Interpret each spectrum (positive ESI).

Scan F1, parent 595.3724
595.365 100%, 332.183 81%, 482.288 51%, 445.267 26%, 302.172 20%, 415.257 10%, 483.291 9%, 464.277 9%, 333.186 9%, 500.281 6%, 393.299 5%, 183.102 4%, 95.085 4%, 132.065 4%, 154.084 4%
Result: Unassigned. Eluted at 4.6 min.

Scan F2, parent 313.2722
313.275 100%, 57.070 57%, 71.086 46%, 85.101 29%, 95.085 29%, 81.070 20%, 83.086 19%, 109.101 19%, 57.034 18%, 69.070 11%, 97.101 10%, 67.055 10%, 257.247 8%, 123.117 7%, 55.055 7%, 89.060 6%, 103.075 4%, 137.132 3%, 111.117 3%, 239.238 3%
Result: The ion is C19H37O3+. Class: Glycerolipids. Eluted at 4.5 min.
Peaks:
- 313.275 precursor
- 257.247 C16H33O2+
- 137.132 C10H17+
- 123.117 C9H15+
- 111.117 C8H15+
- 109.101 C8H13+
- 103.075 C5H11O2+
- 97.101 C7H13+
- 95.085 C7H11+
- 85.101 C6H13+
- 83.086 C6H11+
- 81.070 C6H9+
- 71.086 C5H11+
- 69.070 C5H9+
- 67.055 C5H7+
- 57.070 C4H9+
- 57.034 C3H5O+
- 55.055 C4H7+

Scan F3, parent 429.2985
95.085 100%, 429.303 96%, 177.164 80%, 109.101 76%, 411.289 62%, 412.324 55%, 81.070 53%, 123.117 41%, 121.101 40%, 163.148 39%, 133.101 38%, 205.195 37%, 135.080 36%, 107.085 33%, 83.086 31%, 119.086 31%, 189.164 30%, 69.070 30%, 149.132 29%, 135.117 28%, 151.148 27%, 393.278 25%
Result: No annotation. Eluted at 4.5 min.

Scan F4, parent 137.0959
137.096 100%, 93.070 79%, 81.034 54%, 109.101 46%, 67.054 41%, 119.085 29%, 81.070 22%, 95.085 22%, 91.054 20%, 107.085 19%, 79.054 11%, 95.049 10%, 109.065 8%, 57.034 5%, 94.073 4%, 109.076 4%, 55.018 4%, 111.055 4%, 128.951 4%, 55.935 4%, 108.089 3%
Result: The ion is C9H13O+. Eluted at 4.5 min.
Peaks:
- 137.096 precursor
- 119.085 C9H11+
- 109.101 C8H13+
- 109.065 C7H9O+
- 107.085 C8H11+
- 95.085 C7H11+
- 95.049 C6H7O+
- 93.070 C7H9+
- 91.054 C7H7+
- 81.070 C6H9+
- 81.034 C5H5O+
- 79.054 C6H7+
- 67.054 C5H7+
- 57.034 C3H5O+
- 55.018 C3H3O+

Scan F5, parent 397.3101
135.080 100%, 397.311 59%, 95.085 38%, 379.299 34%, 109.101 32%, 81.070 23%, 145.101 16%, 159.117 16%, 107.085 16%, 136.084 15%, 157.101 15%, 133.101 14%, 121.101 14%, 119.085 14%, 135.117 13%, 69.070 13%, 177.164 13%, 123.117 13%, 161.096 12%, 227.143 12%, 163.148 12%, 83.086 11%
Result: The ion is C27H41O2+. Eluted at 4.6 min.
Peaks:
- 397.311 precursor
- 379.299 C27H39O+
- 227.143 C16H19O+
- 177.164 C13H21+
- 163.148 C12H19+
- 161.096 C11H13O+
- 159.117 C12H15+
- 157.101 C12H13+
- 145.101 C11H13+
- 135.117 C10H15+
- 135.080 C9H11O+
- 133.101 C10H13+
- 123.117 C9H15+
- 121.101 C9H13+
- 119.085 C9H11+
- 109.101 C8H13+
- 107.085 C8H11+
- 95.085 C7H11+
- 83.086 C6H11+
- 81.070 C6H9+
- 69.070 C5H9+

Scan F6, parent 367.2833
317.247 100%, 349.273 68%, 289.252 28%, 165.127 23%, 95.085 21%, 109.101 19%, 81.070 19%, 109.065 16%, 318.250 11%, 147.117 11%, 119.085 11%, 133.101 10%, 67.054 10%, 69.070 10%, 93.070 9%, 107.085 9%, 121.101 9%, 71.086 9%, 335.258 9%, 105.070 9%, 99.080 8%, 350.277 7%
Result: The ion is C22H39O4+. Eluted at 4.6 min.
Peaks:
- 349.273 C22H37O3+
- 335.258 C21H35O3+
- 317.247 C21H33O2+
- 289.252 C20H33O+
- 165.127 C11H17O+
- 147.117 C11H15+
- 133.101 C10H13+
- 121.101 C9H13+
- 119.085 C9H11+
- 109.101 C8H13+
- 109.065 C7H9O+
- 107.085 C8H11+
- 105.070 C8H9+
- 99.080 C6H11O+
- 95.085 C7H11+
- 93.070 C7H9+
- 81.070 C6H9+
- 71.086 C5H11+
- 69.070 C5H9+
- 67.054 C5H7+

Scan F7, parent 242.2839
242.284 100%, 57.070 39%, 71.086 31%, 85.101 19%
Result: The ion is C16H36N+. Eluted at 4.5 min.
Peaks:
- 242.284 precursor
- 85.101 C6H13+
- 71.086 C5H11+
- 57.070 C4H9+

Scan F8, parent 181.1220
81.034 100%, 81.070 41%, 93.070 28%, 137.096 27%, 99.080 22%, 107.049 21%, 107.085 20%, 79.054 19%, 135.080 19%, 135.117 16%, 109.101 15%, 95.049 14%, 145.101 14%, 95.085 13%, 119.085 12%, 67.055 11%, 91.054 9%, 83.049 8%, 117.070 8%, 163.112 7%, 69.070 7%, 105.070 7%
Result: The ion is C11H17O2+. Eluted at 4.4 min.
Peaks:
- 163.112 C11H15O+
- 145.101 C11H13+
- 137.096 C9H13O+
- 135.117 C10H15+
- 135.080 C9H11O+
- 119.085 C9H11+
- 117.070 C9H9+
- 109.101 C8H13+
- 107.085 C8H11+
- 107.049 C7H7O+
- 105.070 C8H9+
- 99.080 C6H11O+
- 95.085 C7H11+
- 95.049 C6H7O+
- 93.070 C7H9+
- 91.054 C7H7+
- 83.049 C5H7O+
- 81.070 C6H9+
- 81.034 C5H5O+
- 79.054 C6H7+
- 69.070 C5H9+
- 67.055 C5H7+

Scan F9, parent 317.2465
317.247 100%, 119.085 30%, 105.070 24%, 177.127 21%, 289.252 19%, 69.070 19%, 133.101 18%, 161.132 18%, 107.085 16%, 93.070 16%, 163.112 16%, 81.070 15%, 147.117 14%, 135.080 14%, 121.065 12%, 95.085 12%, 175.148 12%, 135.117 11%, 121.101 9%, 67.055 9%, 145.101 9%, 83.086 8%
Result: The ion is C21H33O2+. Co-elutes with F6, which gives this ion as a fragment: possibly formed in the source. Eluted at 4.6 min.
Peaks:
- 317.247 precursor
- 289.252 C20H33O+
- 177.127 C12H17O+
- 175.148 C13H19+
- 163.112 C11H15O+
- 161.132 C12H17+
- 147.117 C11H15+
- 145.101 C11H13+
- 135.117 C10H15+
- 135.080 C9H11O+
- 133.101 C10H13+
- 121.101 C9H13+
- 121.065 C8H9O+
- 119.085 C9H11+
- 107.085 C8H11+
- 105.070 C8H9+
- 95.085 C7H11+
- 93.070 C7H9+
- 83.086 C6H11+
- 81.070 C6H9+
- 69.070 C5H9+
- 67.055 C5H7+

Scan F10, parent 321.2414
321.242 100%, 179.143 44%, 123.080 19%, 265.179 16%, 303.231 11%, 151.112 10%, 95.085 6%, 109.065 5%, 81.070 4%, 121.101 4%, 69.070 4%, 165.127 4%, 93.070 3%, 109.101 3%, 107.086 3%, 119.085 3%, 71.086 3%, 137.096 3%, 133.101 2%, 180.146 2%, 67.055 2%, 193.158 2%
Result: The ion is C20H33O3+. Eluted at 4.4 min.
Peaks:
- 321.242 precursor
- 303.231 C20H31O2+
- 265.179 C16H25O3+
- 193.158 C13H21O+
- 179.143 C12H19O+
- 165.127 C11H17O+
- 151.112 C10H15O+
- 137.096 C9H13O+
- 133.101 C10H13+
- 123.080 C8H11O+
- 121.101 C9H13+
- 119.085 C9H11+
- 109.101 C8H13+
- 109.065 C7H9O+
- 107.086 C8H11+
- 95.085 C7H11+
- 93.070 C7H9+
- 81.070 C6H9+
- 71.086 C5H11+
- 69.070 C5H9+
- 67.055 C5H7+

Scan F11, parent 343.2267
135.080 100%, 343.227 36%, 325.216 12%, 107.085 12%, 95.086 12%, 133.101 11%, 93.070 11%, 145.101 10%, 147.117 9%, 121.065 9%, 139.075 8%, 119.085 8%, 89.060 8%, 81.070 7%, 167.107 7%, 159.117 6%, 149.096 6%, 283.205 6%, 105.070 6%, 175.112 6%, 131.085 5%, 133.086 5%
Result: The ion is C22H31O3+. Eluted at 4.5 min.
Peaks:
- 343.227 precursor
- 325.216 C22H29O2+
- 283.205 C20H27O+
- 175.112 C12H15O+
- 167.107 C10H15O2+
- 159.117 C12H15+
- 149.096 C10H13O+
- 147.117 C11H15+
- 145.101 C11H13+
- 139.075 C8H11O2+
- 135.080 C9H11O+
- 133.101 C10H13+
- 131.085 C10H11+
- 121.065 C8H9O+
- 119.085 C9H11+
- 107.085 C8H11+
- 105.070 C8H9+
- 95.086 C7H11+
- 93.070 C7H9+
- 81.070 C6H9+

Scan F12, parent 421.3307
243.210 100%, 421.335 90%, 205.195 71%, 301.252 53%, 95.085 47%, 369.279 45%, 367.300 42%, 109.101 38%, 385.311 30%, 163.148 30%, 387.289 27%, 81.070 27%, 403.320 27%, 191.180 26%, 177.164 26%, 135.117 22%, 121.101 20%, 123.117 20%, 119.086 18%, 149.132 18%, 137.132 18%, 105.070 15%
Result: Unknown. Eluted at 4.7 min.

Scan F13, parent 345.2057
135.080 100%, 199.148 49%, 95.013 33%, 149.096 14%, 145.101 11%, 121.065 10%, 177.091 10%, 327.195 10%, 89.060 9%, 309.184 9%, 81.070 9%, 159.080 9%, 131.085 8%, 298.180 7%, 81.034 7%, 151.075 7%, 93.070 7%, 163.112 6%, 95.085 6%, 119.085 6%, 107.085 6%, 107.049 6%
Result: The ion is C21H29O4+. Eluted at 4.3 min.
Peaks:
- 327.195 C21H27O3+
- 309.184 C21H25O2+
- 199.148 C15H19+
- 177.091 C11H13O2+
- 163.112 C11H15O+
- 159.080 C11H11O+
- 151.075 C9H11O2+
- 149.096 C10H13O+
- 145.101 C11H13+
- 135.080 C9H11O+
- 131.085 C10H11+
- 121.065 C8H9O+
- 119.085 C9H11+
- 107.085 C8H11+
- 107.049 C7H7O+
- 95.085 C7H11+
- 95.013 C5H3O2+
- 93.070 C7H9+
- 81.070 C6H9+
- 81.034 C5H5O+

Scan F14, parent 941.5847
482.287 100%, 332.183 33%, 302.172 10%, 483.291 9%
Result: Unknown. Eluted at 4.4 min.

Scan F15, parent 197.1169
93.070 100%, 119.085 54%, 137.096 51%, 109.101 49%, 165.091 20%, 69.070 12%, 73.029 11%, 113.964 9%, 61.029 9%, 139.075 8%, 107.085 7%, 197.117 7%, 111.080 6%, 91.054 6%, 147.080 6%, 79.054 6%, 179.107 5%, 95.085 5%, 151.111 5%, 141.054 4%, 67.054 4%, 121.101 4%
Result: The ion is C11H17O3+. Eluted at 4.5 min.
Peaks:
- 197.117 precursor
- 179.107 C11H15O2+
- 165.091 C10H13O2+
- 151.111 C10H15O+
- 147.080 C10H11O+
- 141.054 C7H9O3+
- 139.075 C8H11O2+
- 137.096 C9H13O+
- 121.101 C9H13+
- 119.085 C9H11+
- 111.080 C7H11O+
- 109.101 C8H13+
- 107.085 C8H11+
- 95.085 C7H11+
- 93.070 C7H9+
- 91.054 C7H7+
- 79.054 C6H7+
- 73.029 C3H5O2+
- 69.070 C5H9+
- 67.054 C5H7+
- 61.029 C2H5O2+

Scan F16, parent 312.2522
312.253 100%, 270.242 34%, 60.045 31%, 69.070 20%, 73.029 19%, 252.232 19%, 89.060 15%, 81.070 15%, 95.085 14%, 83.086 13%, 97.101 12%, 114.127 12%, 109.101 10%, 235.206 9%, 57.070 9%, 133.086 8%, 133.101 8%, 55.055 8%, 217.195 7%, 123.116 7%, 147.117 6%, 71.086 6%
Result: The ion is C18H34NO3+. Eluted at 4.5 min.
Peaks:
- 312.253 precursor
- 270.242 C16H32NO2+
- 252.232 C16H30NO+
- 235.206 C16H27O+
- 217.195 C16H25+
- 147.117 C11H15+
- 133.101 C10H13+
- 123.116 C9H15+
- 114.127 C7H16N+
- 109.101 C8H13+
- 97.101 C7H13+
- 95.085 C7H11+
- 83.086 C6H11+
- 81.070 C6H9+
- 73.029 C3H5O2+
- 71.086 C5H11+
- 69.070 C5H9+
- 60.045 C2H6NO+
- 57.070 C4H9+
- 55.055 C4H7+

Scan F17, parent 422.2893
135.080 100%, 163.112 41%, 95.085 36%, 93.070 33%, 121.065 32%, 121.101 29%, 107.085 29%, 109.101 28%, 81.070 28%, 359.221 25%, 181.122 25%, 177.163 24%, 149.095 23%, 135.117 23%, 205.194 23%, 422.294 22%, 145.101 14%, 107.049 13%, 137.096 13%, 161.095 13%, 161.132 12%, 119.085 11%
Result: The ion is C24H40NO5+. Eluted at 4.4 min.
Peaks:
- 422.294 precursor
- 359.221 C22H31O4+
- 205.194 C15H25+
- 181.122 C11H17O2+
- 177.163 C13H21+
- 163.112 C11H15O+
- 161.132 C12H17+
- 161.095 C11H13O+
- 149.095 C10H13O+
- 145.101 C11H13+
- 137.096 C9H13O+
- 135.117 C10H15+
- 135.080 C9H11O+
- 121.101 C9H13+
- 121.065 C8H9O+
- 119.085 C9H11+
- 109.101 C8H13+
- 107.085 C8H11+
- 107.049 C7H7O+
- 95.085 C7H11+
- 93.070 C7H9+
- 81.070 C6H9+

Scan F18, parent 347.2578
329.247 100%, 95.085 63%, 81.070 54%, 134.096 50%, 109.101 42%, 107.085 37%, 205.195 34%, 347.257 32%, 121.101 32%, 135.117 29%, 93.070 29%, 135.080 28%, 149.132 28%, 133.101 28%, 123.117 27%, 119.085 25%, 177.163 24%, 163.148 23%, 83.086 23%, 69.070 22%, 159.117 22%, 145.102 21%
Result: The ion is C22H35O3+. Eluted at 4.7 min.
Peaks:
- 347.257 precursor
- 329.247 C22H33O2+
- 205.195 C15H25+
- 177.163 C13H21+
- 163.148 C12H19+
- 159.117 C12H15+
- 149.132 C11H17+
- 145.102 C11H13+
- 135.117 C10H15+
- 135.080 C9H11O+
- 133.101 C10H13+
- 123.117 C9H15+
- 121.101 C9H13+
- 119.085 C9H11+
- 109.101 C8H13+
- 107.085 C8H11+
- 95.085 C7H11+
- 93.070 C7H9+
- 83.086 C6H11+
- 81.070 C6H9+
- 69.070 C5H9+

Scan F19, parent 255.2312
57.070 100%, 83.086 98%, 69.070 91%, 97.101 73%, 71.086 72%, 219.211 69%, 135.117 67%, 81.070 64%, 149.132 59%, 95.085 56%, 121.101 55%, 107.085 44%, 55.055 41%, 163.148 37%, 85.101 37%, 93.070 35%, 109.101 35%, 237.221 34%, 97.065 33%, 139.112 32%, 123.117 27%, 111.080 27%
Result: The ion is C16H31O2+. Class: Fatty Acyls. Eluted at 4.3 min.
Peaks:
- 237.221 C16H29O+
- 219.211 C16H27+
- 139.112 C9H15O+
- 135.117 C10H15+
- 123.117 C9H15+
- 121.101 C9H13+
- 111.080 C7H11O+
- 109.101 C8H13+
- 107.085 C8H11+
- 97.101 C7H13+
- 97.065 C6H9O+
- 95.085 C7H11+
- 93.070 C7H9+
- 85.101 C6H13+
- 83.086 C6H11+
- 81.070 C6H9+
- 71.086 C5H11+
- 69.070 C5H9+
- 57.070 C4H9+
- 55.055 C4H7+

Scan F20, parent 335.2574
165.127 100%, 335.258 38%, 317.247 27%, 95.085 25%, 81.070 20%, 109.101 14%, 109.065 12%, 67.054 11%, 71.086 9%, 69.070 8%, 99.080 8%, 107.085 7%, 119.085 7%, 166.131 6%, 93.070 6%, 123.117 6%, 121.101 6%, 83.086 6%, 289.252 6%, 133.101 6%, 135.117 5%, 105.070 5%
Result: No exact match. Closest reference: FA 18:2;O ([M+H-H2O]+ 279.2319), shifted by +56.0262 (+C3H4O). That gives C21H35O3+. The formula is firmer than the structure. Eluted at 4.6 min.
Peaks:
- 335.258 precursor
- 317.247 C21H33O2+
- 165.127 C11H17O+
- 135.117 C10H15+
- 133.101 C10H13+
- 123.117 C9H15+
- 121.101 C9H13+
- 119.085 C9H11+
- 109.101 C8H13+
- 107.085 C8H11+
- 105.070 C8H9+
- 99.080 C6H11O+
- 95.085 C7H11+
- 93.070 C7H9+
- 83.086 C6H11+
- 81.070 C6H9+
- 71.086 C5H11+
- 69.070 C5H9+
- 67.054 C5H7+

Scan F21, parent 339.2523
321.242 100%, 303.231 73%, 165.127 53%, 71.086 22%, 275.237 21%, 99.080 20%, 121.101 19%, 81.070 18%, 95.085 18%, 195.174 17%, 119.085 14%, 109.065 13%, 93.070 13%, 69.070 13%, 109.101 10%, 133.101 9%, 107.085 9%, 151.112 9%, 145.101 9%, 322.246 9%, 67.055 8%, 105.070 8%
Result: C20H35O4+; most likely C20H34O4 as [M+H]+. No structure assigned. Eluted at 4.4 min.
Peaks:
- 321.242 C20H33O3+
- 303.231 C20H31O2+
- 275.237 C19H31O+
- 195.174 C13H23O+
- 165.127 C11H17O+
- 151.112 C10H15O+
- 145.101 C11H13+
- 133.101 C10H13+
- 121.101 C9H13+
- 119.085 C9H11+
- 109.101 C8H13+
- 109.065 C7H9O+
- 107.085 C8H11+
- 105.070 C8H9+
- 99.080 C6H11O+
- 95.085 C7H11+
- 93.070 C7H9+
- 81.070 C6H9+
- 71.086 C5H11+
- 69.070 C5H9+
- 67.055 C5H7+

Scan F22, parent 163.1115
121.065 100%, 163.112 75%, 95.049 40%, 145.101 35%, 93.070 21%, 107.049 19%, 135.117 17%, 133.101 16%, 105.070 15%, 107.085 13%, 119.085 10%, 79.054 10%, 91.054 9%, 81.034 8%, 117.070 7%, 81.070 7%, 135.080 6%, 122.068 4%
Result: The ion is C11H15O+. Eluted at 4.4 min.
Peaks:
- 163.112 precursor
- 145.101 C11H13+
- 135.117 C10H15+
- 135.080 C9H11O+
- 133.101 C10H13+
- 121.065 C8H9O+
- 119.085 C9H11+
- 117.070 C9H9+
- 107.085 C8H11+
- 107.049 C7H7O+
- 105.070 C8H9+
- 95.049 C6H7O+
- 93.070 C7H9+
- 91.054 C7H7+
- 81.070 C6H9+
- 81.034 C5H5O+
- 79.054 C6H7+

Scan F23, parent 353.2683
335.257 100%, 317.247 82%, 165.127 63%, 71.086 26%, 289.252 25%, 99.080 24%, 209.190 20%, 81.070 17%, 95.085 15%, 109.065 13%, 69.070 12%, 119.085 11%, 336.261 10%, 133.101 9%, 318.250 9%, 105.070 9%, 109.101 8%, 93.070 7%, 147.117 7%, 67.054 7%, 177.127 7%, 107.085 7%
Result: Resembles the [M+H]+ spectrum of FA 18:2;O (m/z 297.2424); the precursor differs by +C3H4O. Ion C21H37O4+, neutral C21H36O4. Treat the relationship as a lead only. Eluted at 4.6 min.
Peaks:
- 335.257 C21H35O3+
- 317.247 C21H33O2+
- 289.252 C20H33O+
- 177.127 C12H17O+
- 165.127 C11H17O+
- 147.117 C11H15+
- 133.101 C10H13+
- 119.085 C9H11+
- 109.101 C8H13+
- 107.085 C8H11+
- 105.070 C8H9+
- 99.080 C6H11O+
- 95.085 C7H11+
- 93.070 C7H9+
- 81.070 C6H9+
- 71.086 C5H11+
- 69.070 C5H9+
- 67.054 C5H7+

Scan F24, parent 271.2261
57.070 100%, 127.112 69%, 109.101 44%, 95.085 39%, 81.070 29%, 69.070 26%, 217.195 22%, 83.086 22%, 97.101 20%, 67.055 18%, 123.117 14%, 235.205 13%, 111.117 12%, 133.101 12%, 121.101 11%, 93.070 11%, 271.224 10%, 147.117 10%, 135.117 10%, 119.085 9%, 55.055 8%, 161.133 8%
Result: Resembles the [M+H]+ spectrum of FA 18:2;O (m/z 297.2424); the precursor differs by -C2H2. Likely C16H30O3, observed as [M+H]+. Treat the relationship as a lead only. Eluted at 4.5 min.
Peaks:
- 271.224 precursor
- 235.205 C16H27O+
- 217.195 C16H25+
- 147.117 C11H15+
- 135.117 C10H15+
- 133.101 C10H13+
- 127.112 C8H15O+
- 123.117 C9H15+
- 121.101 C9H13+
- 119.085 C9H11+
- 111.117 C8H15+
- 109.101 C8H13+
- 97.101 C7H13+
- 95.085 C7H11+
- 93.070 C7H9+
- 83.086 C6H11+
- 81.070 C6H9+
- 69.070 C5H9+
- 67.055 C5H7+
- 57.070 C4H9+
- 55.055 C4H7+

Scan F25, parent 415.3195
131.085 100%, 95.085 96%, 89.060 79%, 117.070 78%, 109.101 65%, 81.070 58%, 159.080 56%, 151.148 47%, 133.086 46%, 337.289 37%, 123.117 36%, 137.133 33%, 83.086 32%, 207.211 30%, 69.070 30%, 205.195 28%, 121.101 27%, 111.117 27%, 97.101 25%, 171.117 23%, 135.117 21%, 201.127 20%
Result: The ion is C27H43O3+. Eluted at 4.4 min.
Peaks:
- 337.289 C25H37+
- 207.211 C15H27+
- 205.195 C15H25+
- 201.127 C14H17O+
- 171.117 C13H15+
- 159.080 C11H11O+
- 151.148 C11H19+
- 137.133 C10H17+
- 135.117 C10H15+
- 131.085 C10H11+
- 123.117 C9H15+
- 121.101 C9H13+
- 117.070 C9H9+
- 111.117 C8H15+
- 109.101 C8H13+
- 97.101 C7H13+
- 95.085 C7H11+
- 83.086 C6H11+
- 81.070 C6H9+
- 69.070 C5H9+

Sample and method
Source given for the study: environmental samples
Instrument: Q Exactive
Preparation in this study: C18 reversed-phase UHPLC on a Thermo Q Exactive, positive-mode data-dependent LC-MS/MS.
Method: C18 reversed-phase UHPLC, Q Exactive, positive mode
Dataset: EMP 500 Metabolomics
